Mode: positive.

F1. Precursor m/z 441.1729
short:
337.0827	243.0479 [C8H12NaO7+]	210.1005	133.0482	77.9962
medium:
397.1829 [C18H30NaO8+]	337.0486	289.0520	245.0630 [C8H14NaO7+]
tall:
441.1724 [precursor]	287.0372 [C9H12NaO9+]
Interpretation: C19H30NaO10+; most likely C19H30O10 as [M+Na]+. No structure assigned. Observed at 277 s.

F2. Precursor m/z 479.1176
short:
302.0429	181.0493
medium:
303.0498 [C15H11O7+]	287.0544 [C15H11O6+]	163.0388 [C9H7O3+]
tall:
317.0652 [C16H13O7+]
Interpretation: Ion formula C22H23O12+; adduct and structure open. Observed at 277 s.

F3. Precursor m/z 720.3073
short:
635.8360	449.8227	381.0318	345.1917	297.1474	279.1389 [C19H19O2+]	274.7535	195.9939	175.0393	159.0443 [C10H7O2+]	107.0861	79.0551
medium:
343.1537 [C20H23O5+]	325.1422	167.1066 [C10H15O2+]	167.0701 [C9H11O3+]	149.0961 [C10H13O+]	149.0596 [C9H9O2+]	121.1012 [C9H13+]	93.0703 [C7H9+]
tall:
195.0650 [C10H11O4+]	177.0545 [C10H9O3+]
Interpretation: C32H50NO17+; most likely C32H46O17 as [M+NH4]+. No structure assigned. Observed at 282 s.

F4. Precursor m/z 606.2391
short:
309.0974	159.0437	145.0492	133.0492	127.0391	121.0652	115.0391	101.0599	97.0288	85.0287	61.0290	57.0341	55.0549
medium:
195.0649 [C10H11O4+]	167.0701 [C9H11O3+]	149.0595 [C9H9O2+]	83.0496 [C5H7O+]	73.0291 [C3H5O2+]
tall:
277.1068 [C15H17O5+]	177.0544 [C10H9O3+]
Interpretation: C26H40NO15+; most likely C26H36O15 as [M+NH4]+. No structure assigned. Observed at 284 s.

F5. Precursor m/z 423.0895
short:
361.0874	347.0732	213.1629	187.1480	185.0416	167.0314	126.9995
medium:
337.0888 [C14H18NaO8+]	271.0421 [C9H12NaO8+]	227.0521 [C8H12NaO6+]	175.0364 [C8H8NaO3+]
tall:
423.0891 [precursor]	379.0993 [C16H20NaO9+]
Interpretation: C17H20NaO11+; most likely C17H20O11 as [M+Na]+. No structure assigned. Class: Organooxygen compounds. Observed at 285 s.
Structure candidates for C17H20O11 [M+Na]+, most likely first: COC(=O)c1ccccc1OC1OC(COC(=O)CC(=O)O)C(O)C(O)C1O (in silico): 0.21; something else: 0.79

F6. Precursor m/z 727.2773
short:
219.0625	183.0411
medium:
727.2772 [precursor]	363.1043 [C16H20NaO8+]	203.0522 [C6H12NaO6+]	201.0520 [C10H10NaO3+]
tall:
381.1149 [C16H22NaO9+]	369.1514 [C16H26NaO8+]
Interpretation: C32H48NaO17+; most likely C32H48O17 as [M+Na]+. No structure assigned. Class: Prenol lipids. Observed at 286 s.

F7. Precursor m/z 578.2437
short:
259.0809	253.0702	241.0699 [C11H13O6+]	223.0599 [C11H11O5+]	150.0759	69.0340 [C4H5O+]
medium:
301.0905	289.0913 [C12H17O8+]	271.0809 [C12H15O7+]	205.0703 [C8H13O6+]	187.0598 [C8H11O5+]	133.0489 [C5H9O4+]	115.0391 [C5H7O3+]	109.0285 [C6H5O2+]	99.0443 [C5H7O2+]	97.0287 [C5H5O2+]
tall:
307.1015 [C12H19O9+]	163.0599 [C6H11O5+]	145.0493 [C6H9O4+]	127.0389 [C6H7O3+]	103.0392 [C4H7O3+]	85.0289 [C4H5O2+]
Interpretation: C25H40NO14+; most likely C25H36O14 as [M+NH4]+. No structure assigned. Observed at 286 s.

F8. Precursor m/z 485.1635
short:
339.1064	319.0796	287.0904	205.1585	195.0652	187.1475	149.0961	111.0442	107.0856	97.0286	95.0493	79.0546	57.0342
medium:
305.1377 [C17H21O5+]	145.0282 [C9H5O2+]	129.0546 [C6H9O3+]	121.1012 [C9H13+]	93.0702 [C7H9+]	85.0288 [C4H5O2+]	71.0498 [C4H7O+]
tall:
177.0544 [C10H9O3+]	163.0387 [C9H7O3+]
Interpretation: Ion formula C22H29O12+; adduct and structure open. Observed at 287 s.

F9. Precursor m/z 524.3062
short:
404.2640	326.2314	316.2479	282.2424	281.2106	270.2426	252.2316	236.2368	145.0494	127.0390	97.0287
medium:
524.3060 [precursor]	298.2372 [C17H32NO3+]	280.2267 [C17H30NO2+]	255.1949 [C15H27O3+]	227.2001 [C14H27O2+]	85.0288 [C4H5O2+]	74.0242 [C2H4NO2+]
tall:
362.2530 [C18H36NO6+]	344.2426 [C18H34NO5+]
Interpretation: C24H46NO11+; most likely C24H45NO11 as [M+H]+. No structure assigned. Class: Fatty Acyls. Observed at 287 s.

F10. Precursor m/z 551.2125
short:
411.2990	353.1403	337.1330	307.0964	293.1169	282.2964	222.0533	218.8610	187.0746	163.0751	161.0600	157.0648	85.0290
medium:
321.1125	217.0860 [C13H13O3+]	209.0812 [C11H13O4+]	189.0913 [C12H13O2+]	181.0497 [C9H9O4+]	177.0545 [C10H9O3+]	137.0597 [C8H9O2+]
tall:
371.1485 [C21H23O6+]	167.0701 [C9H11O3+]
Interpretation: Ion formula C27H35O12+; adduct and structure open. Observed at 291 s.

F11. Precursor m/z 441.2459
medium:
263.1978 [C15H28NaO2+]	261.1820 [C15H26NaO2+]	203.0524 [C6H12NaO6+]	201.0368 [C6H10NaO6+]
tall:
441.2454 [precursor]
Interpretation: C21H38NaO8+; most likely C21H38O8 as [M+Na]+. No structure assigned. Observed at 292 s.

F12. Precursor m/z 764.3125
short:
470.0018	404.9804	353.1366	341.1389	338.1148	311.1266	309.1136	193.0858 [C11H13O3+]	191.0707	187.0760	179.0704	161.0596	153.0545 [C8H9O3+]	137.0591
medium:
357.1314	351.1223 [C21H19O5+]	339.1213	319.0970 [C20H15O4+]	175.0745 [C11H11O2+]	167.0699 [C9H11O3+]
tall:
369.1326 [C21H21O6+]	337.1070 [C20H17O5+]
Interpretation: C37H50NO16+; most likely C37H46O16 as [M+NH4]+. No structure assigned. Observed at 294 s.

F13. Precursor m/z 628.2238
short:
309.0965	159.0439 [C10H7O2+]	145.0494	133.0495	127.0389	121.0648	115.0391	97.0287 [C5H5O2+]	85.0289 [C4H5O2+]	69.0341
medium:
195.0650 [C10H11O4+]	167.0701 [C9H11O3+]	149.0596 [C9H9O2+]	105.0337 [C7H5O+]	73.0290 [C3H5O2+]
tall:
299.0911 [C17H15O5+]	177.0544 [C10H9O3+]
Interpretation: C28H38NO15+; most likely C28H34O15 as [M+NH4]+. No structure assigned. Observed at 295 s.

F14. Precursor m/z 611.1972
short:
299.0607	145.0495	133.0494	121.0649	115.0390	97.0289	85.0290	73.0291
medium:
299.0914 [C17H15O5+]	195.0651 [C10H11O4+]	167.0701 [C9H11O3+]	159.0440 [C10H7O2+]	149.0596 [C9H9O2+]	105.0338 [C7H5O+]
tall:
177.0545 [C10H9O3+]
Interpretation: Ion formula C28H35O15+; adduct and structure open. Observed at 295 s.

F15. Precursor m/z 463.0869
short:
337.1427	286.0465	271.0598
medium:
463.0820 [precursor]
tall:
301.0703 [C16H13O6+]	287.0546 [C15H11O6+]
Interpretation: Ion formula C21H19O12+; adduct and structure open. Class: Flavonoids. Observed at 296 s.

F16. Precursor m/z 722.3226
short:
341.1207	329.1587 [C16H25O7+]	293.1380	163.0597	151.0756	133.0644 [C9H9O+]	127.0394 [C6H7O3+]	111.0805 [C7H11O+]	95.0858	81.0703
medium:
311.1482 [C16H23O6+]	161.0598 [C10H9O2+]	149.0960 [C10H13O+]	145.0492 [C6H9O4+]	139.1118 [C9H15O+]	93.0701 [C7H9+]	85.0289 [C4H5O2+]	75.0446 [C3H7O2+]
tall:
197.0807 [C10H13O4+]	179.0701 [C10H11O3+]	167.1066 [C10H15O2+]	121.1014 [C9H13+]
Interpretation: C32H52NO17+; most likely C32H48O17 as [M+NH4]+. No structure assigned. Observed at 297 s.

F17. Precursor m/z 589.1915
medium:
325.1433 [C20H21O4+]	311.1277 [C19H19O4+]	295.1335 [C19H19O3+]	292.1082	291.1007 [C19H15O3+]	279.1014 [C18H15O3+]	263.1055	259.0758 [C18H11O2+]	199.0752 [C13H11O2+]	163.0755 [C10H11O2+]	161.0595 [C10H9O2+]	159.0285 [C6H7O5+]	145.0495 [C6H9O4+]	127.0390 [C6H7O3+]	109.0285 [C6H5O2+]	105.0185 [C3H5O4+]	97.0289 [C5H5O2+]	85.0289 [C4H5O2+]	81.0340 [C5H5O+]
tall:
323.1271 [C20H19O4+]	175.0752 [C11H11O2+]	137.0596 [C8H9O2+]
Interpretation: Ion formula C29H33O13+; adduct and structure open. Observed at 299 s.

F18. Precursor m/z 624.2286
short:
292.1106	247.0759	193.0858	159.0288 [C6H7O5+]	116.0529	109.0287	105.0187
medium:
341.1383 [C20H21O5+]	325.1436 [C20H21O4+]	291.1020 [C19H15O3+]	251.1060 [C17H15O2+]	199.0750 [C13H11O2+]	187.0754 [C12H11O2+]	163.0752 [C10H11O2+]	161.0595 [C10H9O2+]	127.0389 [C6H7O3+]	85.0289 [C4H5O2+]
tall:
323.1274 [C20H19O4+]	311.1273 [C19H19O4+]	279.1011 [C18H15O3+]	175.0752 [C11H11O2+]	137.0596 [C8H9O2+]
Interpretation: C29H38NO14+; most likely C29H34O14 as [M+NH4]+. No structure assigned. Class: 2-arylbenzofuran flavonoids. Observed at 300 s.

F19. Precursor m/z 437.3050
medium:
419.2948 [C29H39O2+]	393.3155 [C28H41O+]	217.1582 [C15H21O+]	203.1787 [C15H23+]	199.1481 [C15H19+]	189.1635 [C14H21+]	189.1274 [C13H17O+]	177.1633 [C13H21+]	175.1481 [C13H19+]	173.1323 [C13H17+]	161.0957 [C11H13O+]	145.1010 [C11H13+]	133.1011 [C10H13+]	119.0856 [C9H11+]	95.0858 [C7H11+]
tall:
437.3045 [precursor]	391.2991 [C28H39O+]	215.1432 [C15H19O+]	203.1430 [C14H19O+]	201.1635 [C15H21+]	187.1481 [C14H19+]	185.1325 [C14H17+]
Interpretation: Ion formula C29H41O3+; adduct and structure open. Observed at 302 s.

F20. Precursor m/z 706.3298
short:
655.1785	343.1389	325.1285	311.1482 [C16H23O6+]	149.0958 [C10H13O+]	145.0495	129.0550	127.0391	115.0388	111.0439	109.0653	107.0858
medium:
329.1594 [C16H25O7+]	163.0750 [C10H11O2+]	153.0908 [C9H13O2+]	139.1115 [C9H15O+]	135.0804 [C9H11O+]	121.1013 [C9H13+]
tall:
181.0857 [C10H13O3+]	167.1065 [C10H15O2+]
Interpretation: C32H52NO16+; most likely C32H48O16 as [M+NH4]+. No structure assigned. Class: Prenol lipids. Observed at 303 s.

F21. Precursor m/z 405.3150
short:
279.2105 [C21H27+]	157.1011 [C12H13+]	123.1171 [C9H15+]	109.1016 [C8H13+]
medium:
387.3044 [C29H39+]	237.1642 [C18H21+]	231.1739 [C16H23O+]	213.1638 [C16H21+]	199.1482 [C15H19+]	185.1323 [C14H17+]	175.1483 [C13H19+]	173.1324 [C13H17+]	159.1169 [C12H15+]	147.1167 [C11H15+]	145.1012 [C11H13+]	133.1012 [C10H13+]	121.1015 [C9H13+]	95.0861 [C7H11+]	95.0495 [C6H7O+]
tall:
405.3152 [precursor]	201.1635 [C15H21+]	187.1480 [C14H19+]
Interpretation: Ion formula C29H41O+; adduct and structure open. Observed at 303 s.

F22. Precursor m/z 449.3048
medium:
431.2945 [C30H39O2+]	385.2890 [C29H37+]	287.0552	229.1584 [C16H21O+]	213.1634 [C16H21+]	211.1476 [C16H19+]	203.1432	201.1635 [C15H21+]	199.1477 [C15H19+]	197.1330 [C15H17+]	187.1482 [C14H19+]	175.1480 [C13H19+]	173.1323 [C13H17+]	161.1323 [C12H17+]	159.1170 [C12H15+]	145.1012 [C11H13+]	133.1008 [C10H13+]	119.0854 [C9H11+]	107.0858 [C8H11+]	95.0858
tall:
449.3046 [precursor]	403.2990 [C29H39O+]
Interpretation: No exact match. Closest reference: Dysolenticin B, CC(C)=CC1C=C(C2CCC3(C)C4=CCC5C(C)(C)C(=O)CCC5(C)C4CCC23C)C(=O)O1 ([M+H]+ 451.3207), shifted by -2.0157 (-H2). That gives C30H40O3 ([M+H]+). The formula is firmer than the structure. Observed at 303 s.

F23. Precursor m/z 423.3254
medium:
231.1744 [C16H23O+]	213.1628	203.1434 [C14H19O+]	201.1634 [C15H21+]	199.1476 [C15H19+]	189.1637 [C14H21+]	189.1271 [C13H17O+]	175.1478 [C13H19+]	173.1328 [C13H17+]	171.1163 [C13H15+]	163.1477 [C12H19+]	159.1169 [C12H15+]	149.1322 [C11H17+]	133.1013 [C10H13+]	119.0858 [C9H11+]	97.0286 [C5H5O2+]	95.0860 [C7H11+]	95.0496 [C6H7O+]	85.0288 [C4H5O2+]
tall:
423.3260 [precursor]	405.3155 [C29H41O+]	187.1479 [C14H19+]
Interpretation: Ion formula C29H43O2+; adduct and structure open. Observed at 303 s.

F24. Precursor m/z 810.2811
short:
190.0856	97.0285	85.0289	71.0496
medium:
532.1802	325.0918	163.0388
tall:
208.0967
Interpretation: Unassigned. Observed at 303 s.

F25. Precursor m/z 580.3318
medium:
221.1893 [C15H25O+]	175.1479 [C13H19+]	163.1481 [C12H19+]	161.1324 [C12H17+]	151.1115 [C10H15O+]	145.0493 [C6H9O4+]	135.1168 [C10H15+]	133.1013 [C10H13+]	127.0391 [C6H7O3+]	123.1167 [C9H15+]	121.1009 [C9H13+]	119.0859 [C9H11+]	107.0855 [C8H11+]	105.0701 [C8H9+]	93.0704 [C7H9+]	85.0289 [C4H5O2+]	81.0704 [C6H9+]	69.0705 [C5H9+]
tall:
203.1793 [C15H23+]	147.1166 [C11H15+]	109.1014 [C8H13+]	95.0858 [C7H11+]
Interpretation: C27H50NO12+; most likely C27H46O12 as [M+NH4]+. No structure assigned. Class: Prenol lipids. Observed at 304 s.

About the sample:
Organism: Rotheca myricoides
MS platform: Orbitrap Fusion
Sample: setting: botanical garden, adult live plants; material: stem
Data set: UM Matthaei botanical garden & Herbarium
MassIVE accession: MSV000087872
